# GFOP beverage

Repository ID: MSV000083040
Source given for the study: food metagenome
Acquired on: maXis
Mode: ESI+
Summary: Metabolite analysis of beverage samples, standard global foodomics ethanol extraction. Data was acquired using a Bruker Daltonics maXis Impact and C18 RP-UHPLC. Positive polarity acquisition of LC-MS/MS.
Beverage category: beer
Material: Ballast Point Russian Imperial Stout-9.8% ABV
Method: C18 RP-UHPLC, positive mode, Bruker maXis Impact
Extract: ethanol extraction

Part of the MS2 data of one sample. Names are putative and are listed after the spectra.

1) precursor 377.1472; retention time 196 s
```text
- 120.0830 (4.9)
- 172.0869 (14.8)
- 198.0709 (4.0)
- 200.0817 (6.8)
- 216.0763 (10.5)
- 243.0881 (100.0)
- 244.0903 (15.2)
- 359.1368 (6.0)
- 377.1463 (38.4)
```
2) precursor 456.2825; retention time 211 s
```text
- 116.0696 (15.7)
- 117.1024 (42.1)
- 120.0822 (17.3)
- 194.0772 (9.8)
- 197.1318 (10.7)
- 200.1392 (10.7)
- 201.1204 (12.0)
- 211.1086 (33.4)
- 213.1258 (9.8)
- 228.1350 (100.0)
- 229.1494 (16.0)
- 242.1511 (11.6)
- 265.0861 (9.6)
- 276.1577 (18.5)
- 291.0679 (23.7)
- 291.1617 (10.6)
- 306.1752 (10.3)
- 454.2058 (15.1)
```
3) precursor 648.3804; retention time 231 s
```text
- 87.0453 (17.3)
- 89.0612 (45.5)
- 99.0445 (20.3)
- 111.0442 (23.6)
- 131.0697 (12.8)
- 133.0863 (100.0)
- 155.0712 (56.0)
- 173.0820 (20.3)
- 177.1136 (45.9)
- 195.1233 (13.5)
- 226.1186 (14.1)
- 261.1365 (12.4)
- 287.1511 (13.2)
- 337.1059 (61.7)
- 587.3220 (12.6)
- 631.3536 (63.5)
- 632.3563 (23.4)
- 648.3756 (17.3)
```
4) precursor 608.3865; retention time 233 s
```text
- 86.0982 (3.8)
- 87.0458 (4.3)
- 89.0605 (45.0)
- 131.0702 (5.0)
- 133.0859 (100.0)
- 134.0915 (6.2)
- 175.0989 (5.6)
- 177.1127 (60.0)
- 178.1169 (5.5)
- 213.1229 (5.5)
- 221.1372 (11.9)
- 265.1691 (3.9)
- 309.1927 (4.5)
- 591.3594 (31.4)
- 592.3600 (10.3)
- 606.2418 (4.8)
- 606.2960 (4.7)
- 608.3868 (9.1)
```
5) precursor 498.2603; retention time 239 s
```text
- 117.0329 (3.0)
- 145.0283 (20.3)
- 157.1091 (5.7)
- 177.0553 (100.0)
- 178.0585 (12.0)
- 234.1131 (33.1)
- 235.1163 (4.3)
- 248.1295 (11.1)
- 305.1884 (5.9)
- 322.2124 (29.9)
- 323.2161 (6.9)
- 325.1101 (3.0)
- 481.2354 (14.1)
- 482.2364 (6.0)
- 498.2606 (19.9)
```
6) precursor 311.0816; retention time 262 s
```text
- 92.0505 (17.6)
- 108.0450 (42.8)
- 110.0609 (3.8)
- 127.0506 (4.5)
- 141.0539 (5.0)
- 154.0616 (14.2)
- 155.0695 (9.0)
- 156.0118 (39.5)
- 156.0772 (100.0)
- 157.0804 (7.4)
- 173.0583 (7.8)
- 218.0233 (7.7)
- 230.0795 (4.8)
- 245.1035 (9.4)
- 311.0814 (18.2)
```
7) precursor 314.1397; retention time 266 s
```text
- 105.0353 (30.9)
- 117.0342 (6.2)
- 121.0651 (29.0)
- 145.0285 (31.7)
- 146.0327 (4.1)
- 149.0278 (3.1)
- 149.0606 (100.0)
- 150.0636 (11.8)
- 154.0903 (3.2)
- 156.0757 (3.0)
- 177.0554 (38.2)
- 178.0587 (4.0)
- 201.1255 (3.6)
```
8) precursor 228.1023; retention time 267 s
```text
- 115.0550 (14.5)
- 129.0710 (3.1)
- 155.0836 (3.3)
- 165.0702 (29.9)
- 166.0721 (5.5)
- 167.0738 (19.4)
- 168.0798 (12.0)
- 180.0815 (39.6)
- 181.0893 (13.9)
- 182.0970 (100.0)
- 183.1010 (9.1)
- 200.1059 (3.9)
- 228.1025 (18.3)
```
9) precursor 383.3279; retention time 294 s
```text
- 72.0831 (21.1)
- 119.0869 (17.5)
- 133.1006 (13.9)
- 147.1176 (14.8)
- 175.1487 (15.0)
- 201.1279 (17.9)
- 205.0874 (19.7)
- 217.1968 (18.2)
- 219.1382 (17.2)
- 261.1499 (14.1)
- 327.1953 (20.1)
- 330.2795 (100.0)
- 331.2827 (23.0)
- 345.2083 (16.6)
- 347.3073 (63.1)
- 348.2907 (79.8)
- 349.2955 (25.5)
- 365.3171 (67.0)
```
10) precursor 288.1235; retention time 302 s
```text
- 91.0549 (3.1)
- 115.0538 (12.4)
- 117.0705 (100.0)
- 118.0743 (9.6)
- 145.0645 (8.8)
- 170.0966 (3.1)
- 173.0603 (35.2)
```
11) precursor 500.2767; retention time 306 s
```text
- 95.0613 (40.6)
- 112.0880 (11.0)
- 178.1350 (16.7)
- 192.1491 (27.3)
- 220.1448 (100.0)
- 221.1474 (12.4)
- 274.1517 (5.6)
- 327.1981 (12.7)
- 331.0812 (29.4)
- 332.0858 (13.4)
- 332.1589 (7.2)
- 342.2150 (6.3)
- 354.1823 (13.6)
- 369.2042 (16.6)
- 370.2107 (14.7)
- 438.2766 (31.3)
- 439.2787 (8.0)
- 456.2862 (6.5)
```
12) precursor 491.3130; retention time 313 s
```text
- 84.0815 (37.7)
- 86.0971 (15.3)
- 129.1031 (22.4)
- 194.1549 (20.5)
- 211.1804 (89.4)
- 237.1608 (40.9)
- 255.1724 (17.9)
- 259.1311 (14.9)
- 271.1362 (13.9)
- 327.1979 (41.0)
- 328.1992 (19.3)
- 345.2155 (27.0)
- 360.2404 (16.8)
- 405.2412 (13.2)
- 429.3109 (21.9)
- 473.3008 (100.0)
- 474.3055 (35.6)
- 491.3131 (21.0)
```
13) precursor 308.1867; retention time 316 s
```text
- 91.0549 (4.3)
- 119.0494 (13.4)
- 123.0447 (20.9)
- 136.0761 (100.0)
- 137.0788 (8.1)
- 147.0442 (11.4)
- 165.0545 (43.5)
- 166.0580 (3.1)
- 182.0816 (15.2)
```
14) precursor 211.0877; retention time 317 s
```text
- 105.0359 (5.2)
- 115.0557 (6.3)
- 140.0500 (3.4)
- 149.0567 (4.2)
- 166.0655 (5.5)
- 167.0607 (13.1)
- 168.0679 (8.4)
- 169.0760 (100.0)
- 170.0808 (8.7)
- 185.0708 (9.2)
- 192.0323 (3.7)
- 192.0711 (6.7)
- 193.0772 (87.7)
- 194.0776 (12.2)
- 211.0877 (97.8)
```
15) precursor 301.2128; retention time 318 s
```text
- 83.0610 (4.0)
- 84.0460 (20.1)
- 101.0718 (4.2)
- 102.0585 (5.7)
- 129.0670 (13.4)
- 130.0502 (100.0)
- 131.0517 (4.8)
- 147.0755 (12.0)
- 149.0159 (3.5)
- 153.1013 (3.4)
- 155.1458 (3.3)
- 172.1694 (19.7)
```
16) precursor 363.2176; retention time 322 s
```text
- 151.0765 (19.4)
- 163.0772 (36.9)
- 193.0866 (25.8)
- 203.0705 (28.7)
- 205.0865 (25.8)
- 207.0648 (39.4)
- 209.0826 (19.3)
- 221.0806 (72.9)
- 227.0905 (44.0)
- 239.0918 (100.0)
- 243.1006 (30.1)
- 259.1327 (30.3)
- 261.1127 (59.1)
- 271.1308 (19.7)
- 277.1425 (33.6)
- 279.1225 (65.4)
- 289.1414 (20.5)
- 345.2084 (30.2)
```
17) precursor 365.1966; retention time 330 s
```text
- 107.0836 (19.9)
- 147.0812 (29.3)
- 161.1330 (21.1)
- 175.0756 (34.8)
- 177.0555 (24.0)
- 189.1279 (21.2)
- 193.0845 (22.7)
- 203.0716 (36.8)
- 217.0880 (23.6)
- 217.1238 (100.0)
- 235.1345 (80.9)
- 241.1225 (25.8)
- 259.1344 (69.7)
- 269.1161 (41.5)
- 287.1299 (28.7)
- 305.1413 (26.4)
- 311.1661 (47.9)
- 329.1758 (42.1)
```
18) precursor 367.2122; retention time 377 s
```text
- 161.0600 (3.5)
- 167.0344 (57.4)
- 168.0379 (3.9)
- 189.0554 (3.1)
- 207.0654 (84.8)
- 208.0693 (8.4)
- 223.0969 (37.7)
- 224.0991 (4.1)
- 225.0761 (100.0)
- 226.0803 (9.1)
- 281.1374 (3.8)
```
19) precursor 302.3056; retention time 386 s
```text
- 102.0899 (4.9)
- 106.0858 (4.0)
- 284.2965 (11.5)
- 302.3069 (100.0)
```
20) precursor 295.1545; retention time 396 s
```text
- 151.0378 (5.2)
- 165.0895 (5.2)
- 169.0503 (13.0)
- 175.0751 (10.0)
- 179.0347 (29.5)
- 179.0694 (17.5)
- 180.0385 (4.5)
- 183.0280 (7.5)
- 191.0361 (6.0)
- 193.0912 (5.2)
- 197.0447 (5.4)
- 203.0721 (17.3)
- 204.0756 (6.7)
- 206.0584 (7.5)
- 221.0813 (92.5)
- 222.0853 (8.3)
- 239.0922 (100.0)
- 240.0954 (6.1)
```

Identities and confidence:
1 (377.1472): Riboflavin, Cc1cc2nc3c(=O)[nH]c(=O)nc-3n(CC(O)C(O)C(O)CO)c2cc1C; C17H20N4O6, [M+H]+. No standard was run.
Peak formulas, by exact mass: m/z 172.0869 C10H10N3+; m/z 200.0817 C11H10N3O+; m/z 359.1368 C17H19N4O5+ loss of H2O; m/z 377.1463 precursor
Candidates for C17H20N4O6 [M+H]+, with the chance of each: 0.92 Riboflavin, Cc1cc2nc3c(=O)[nH]c(=O)nc-3n(CC(O)C(O)C(O)CO)c2cc1C; 0.08 other
2 (456.2825): Likely formula C21H37N5O6 ([M+H]+, ion C21H38N5O6+).
Peak formulas, by exact mass: m/z 117.1024 C5H13N2O+; m/z 194.0772 C5H12N3O5+; m/z 200.1392 C9H18N3O2+; m/z 211.1086 C10H15N2O3+; m/z 228.1350 C10H18N3O3+; m/z 242.1511 C11H20N3O3+
Candidates for C21H37N5O6 [M+H]+, with the chance of each: 0.08 CCC(C)C(NC(=O)C(CCC(N)=O)NC(=O)C(N)C(C)C)C(=O)N1CCCC1C(=O)O (in silico); 0.05 CC(C)CC(NC(=O)C(CCC(N)=O)NC(=O)C(N)C(C)C)C(=O)N1CCCC1C(=O)O (in silico); 0.87 other
3 (648.3804): Likely formula C28H54O15 ([M+NH4]+, ion C28H58NO15+).
Peak formulas, by exact mass: m/z 87.0453 C4H7O2+; m/z 99.0445 C5H7O2+; m/z 111.0442 C6H7O2+; m/z 131.0697 C6H11O3+; m/z 133.0863 C6H13O3+; m/z 155.0712 C8H11O3+; m/z 173.0820 C8H13O4+; m/z 177.1136 C8H17O4+; m/z 195.1233 C8H19O5+; m/z 261.1365 C15H19NO3+•; m/z 287.1511 C14H23O6+; m/z 631.3536 C28H55O15+ loss of NH3; m/z 648.3756 precursor
Candidates for C28H54O15 [M+NH4]+, with the chance of each: 0.08 OCCOCCOCCOCCOCCOCCOC1COC2C(OCCOCCOCCOCCOCCO)COC12 (in silico); 0.05 O=C(O)CCCCC(=O)OCCOCCOCCOCCOCCOCCOCCOCCOCCOCCOCCO; 0.87 other
4 (608.3865): Formula C26H54O14, ion [M+NH4]+. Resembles HO-PEG13-OH (OCCOCCOCCOCCOCCOCCOCCOCCOCCOCCOCCOCCOCCO) but not peak for peak; possibly an isomer.
Peak formulas, by exact mass: m/z 89.0605 C4H9O2+; m/z 133.0859 C6H13O3+; m/z 177.1127 C8H17O4+; m/z 309.1927 C14H29O7+; m/z 608.3868 precursor
5 (498.2603): Ion formula C27H36N3O6+; adduct and structure open.
Peak formulas, by exact mass: m/z 145.0283 C9H5O2+; m/z 177.0553 C10H9O3+; m/z 234.1131 C13H16NO3+; m/z 248.1295 C14H18NO3+; m/z 322.2124 C17H28N3O3+; m/z 481.2354 C27H33N2O6+ loss of NH3; m/z 498.2606 precursor
6 (311.0816): Ion formula C12H15N4O4S+; adduct and structure open. (p = 1.00).
Peak formulas, by exact mass: m/z 92.0505 C6H6N+; m/z 108.0450 C6H6NO+; m/z 127.0506 C5H7N2O2+; m/z 154.0616 C6H8N3O2+; m/z 156.0118 C6H6NO2S+; m/z 156.0772 C6H10N3O2+; m/z 218.0233 C6H8N3O4S+ loss of C6H7N; m/z 245.1035 C12H13N4O2+ loss of H2O2S; m/z 311.0814 precursor
7 (314.1397): Ion formula C18H20NO4+; adduct and structure open. (p = 1.00).
Peak formulas, by exact mass: m/z 117.0342 C8H5O+; m/z 121.0651 C8H9O+; m/z 145.0285 C9H5O2+; m/z 149.0606 C9H9O2+; m/z 177.0554 C10H9O3+
8 (228.1023): Ion formula C14H14NO2+; adduct and structure open. (p = 1.00).
Peak formulas, by exact mass: m/z 115.0550 C9H7+; m/z 165.0702 C13H9+ loss of CH5NO2; m/z 167.0738 C12H9N+•; m/z 180.0815 C13H10N+ loss of CH4O2; m/z 181.0893 C13H11N+•; m/z 182.0970 C13H12N+ loss of CH2O2; m/z 228.1025 precursor
9 (383.3279): Likely formula C22H42N2O3 ([M+H]+, ion C22H43N2O3+). (p = 0.96).
Peak formulas, by exact mass: m/z 133.1006 C10H13+; m/z 147.1176 C11H15+; m/z 175.1487 C13H19+; m/z 201.1279 C14H17O+; m/z 330.2795 C22H36NO+ loss of 2 H2O + NH3; m/z 347.3073 C22H39N2O+ loss of 2 H2O; m/z 348.2907 C22H38NO2+ loss of H2O + NH3; m/z 365.3171 C22H41N2O2+ loss of H2O
10 (288.1235): Ion formula C16H18NO4+; adduct and structure open. (p = 1.00).
Peak formulas, by exact mass: m/z 115.0538 C9H7+; m/z 117.0705 C9H9+; m/z 145.0645 C10H9O+; m/z 173.0603 C11H9O2+
11 (500.2767): Unassigned.
12 (491.3130): Tentative composition C27H43N2O6+. (p = 0.60).
Peak formulas, by exact mass: m/z 84.0815 C5H10N+; m/z 86.0971 C5H12N+; m/z 129.1031 C6H13N2O+; m/z 194.1549 C12H20NO+; m/z 211.1804 C12H23N2O+; m/z 237.1608 C13H21N2O2+; m/z 327.1979 C21H27O3+; m/z 360.2404 C18H34NO6+; m/z 405.2412 C22H33N2O5+ loss of C5H10O; m/z 429.3109 C26H41N2O3+ loss of CH2O3; m/z 473.3008 C27H41N2O5+ loss of H2O; m/z 491.3131 precursor
13 (308.1867): [M+H]+ of Tyr-C8:0 (C17H25NO4); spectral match. CCCCCCCC(=O)NC(Cc1ccc(O)cc1)C(=O)O.
Peak formulas, by exact mass: m/z 91.0549 C7H7+ benzyl/tropylium; m/z 119.0494 C8H7O+; m/z 123.0447 C7H7O2+; m/z 136.0761 C8H10NO+ tyrosine immonium; m/z 147.0442 C9H7O2+; m/z 165.0545 C9H9O3+ (*C(Cc1ccc(O)cc1)C(=O)O); m/z 182.0816 C9H12NO3+ (*NC(Cc1ccc(O)cc1)C(=O)O)
14 (211.0877): Neutral formula C13H10N2O ([M+H]+); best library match 1-acetyl beta carboline, SMILES CC(=O)c1nccc2c1[nH]c1ccccc12.
Peak formulas, by exact mass: m/z 166.0655 C12H8N+ loss of CH3NO; m/z 167.0607 C11H7N2+ loss of C2H4O; m/z 169.0760 C11H9N2+ loss of C2H2O; m/z 185.0708 C11H9N2O+ loss of C2H2; m/z 193.0772 C13H9N2+ loss of H2O; m/z 211.0877 precursor
15 (301.2128): Neutral formula C15H28N2O4 ([M+H]+); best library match Gln-C10:0, SMILES CCCCCCCCCC(=O)NC(CCC(N)=O)C(=O)O.
Peak formulas, by exact mass: m/z 83.0610 C4H7N2+; m/z 101.0718 C4H9N2O+; m/z 129.0670 C5H9N2O2+; m/z 130.0502 C5H8NO3+ (*C(CCC(N)=O)C(=O)O); m/z 172.1694 C10H22NO+ (*NC(=O)CCCCCCCCC)
16 (363.2176): Likely formula C21H30O5 ([M+H]+, ion C21H31O5+).
Peak formulas, by exact mass: m/z 151.0765 C9H11O2+; m/z 193.0866 C11H13O3+; m/z 203.0705 C12H11O3+; m/z 205.0865 C12H13O3+; m/z 207.0648 C11H11O4+; m/z 221.0806 C12H13O4+; m/z 239.0918 C12H15O5+; m/z 259.1327 C16H19O3+; m/z 261.1127 C15H17O4+; m/z 279.1225 C15H19O5+ loss of C6H12; m/z 345.2084 C21H29O4+ loss of H2O
Candidates for C21H30O5 [M+H]+, with the chance of each: 0.32 Isohumulone, CC(C)=CCC(=O)C1(O)C(O)=C(C(=O)CC(C)C)C(=O)C1CC=C(C)C; 0.12 CCC(C)C(=O)C1=C(O)C(O)(C(=O)CC=C(C)C)C(CC=C(C)C)C1=O; 0.56 other
17 (365.1966): Likely formula C20H28O6 ([M+H]+, ion C20H29O6+).
Peak formulas, by exact mass: m/z 147.0812 C10H11O+; m/z 161.1330 C12H17+; m/z 175.0756 C11H11O2+; m/z 177.0555 C10H9O3+; m/z 189.1279 C13H17O+; m/z 203.0716 C12H11O3+; m/z 217.1238 C14H17O2+; m/z 235.1345 C14H19O3+; m/z 259.1344 C16H19O3+; m/z 287.1299 C17H19O4+ loss of C3H10O2; m/z 311.1661 C20H23O3+ loss of 3 H2O; m/z 329.1758 C20H25O4+ loss of 2 H2O
Candidates for C20H28O6 [M+H]+, with the chance of each: 0.19 CC(C)C(=O)C1=C(O)C2(O)C(=O)CC3C(C)(C)C(C(C)(C)O)CC32C1=O; 0.81 other
18 (367.2122): Likely formula C20H30O6 ([M+H]+, ion C20H31O6+). (p = 0.96).
Peak formulas, by exact mass: m/z 167.0344 C8H7O4+; m/z 207.0654 C11H11O4+; m/z 223.0969 C12H15O4+; m/z 225.0761 C11H13O5+
19 (302.3056): Ion formula C18H40NO2+; adduct and structure open. (p = 1.00).
Peak formulas, by exact mass: m/z 284.2965 C18H38NO+ loss of H2O; m/z 302.3069 precursor
20 (295.1545): Likely formula C16H22O5 ([M+H]+, ion C16H23O5+).
Peak formulas, by exact mass: m/z 169.0503 C8H9O4+; m/z 175.0751 C11H11O2+; m/z 179.0347 C9H7O4+; m/z 197.0447 C9H9O5+ loss of C7H14; m/z 221.0813 C12H13O4+ loss of C4H10O; m/z 239.0922 C12H15O5+ loss of C4H8
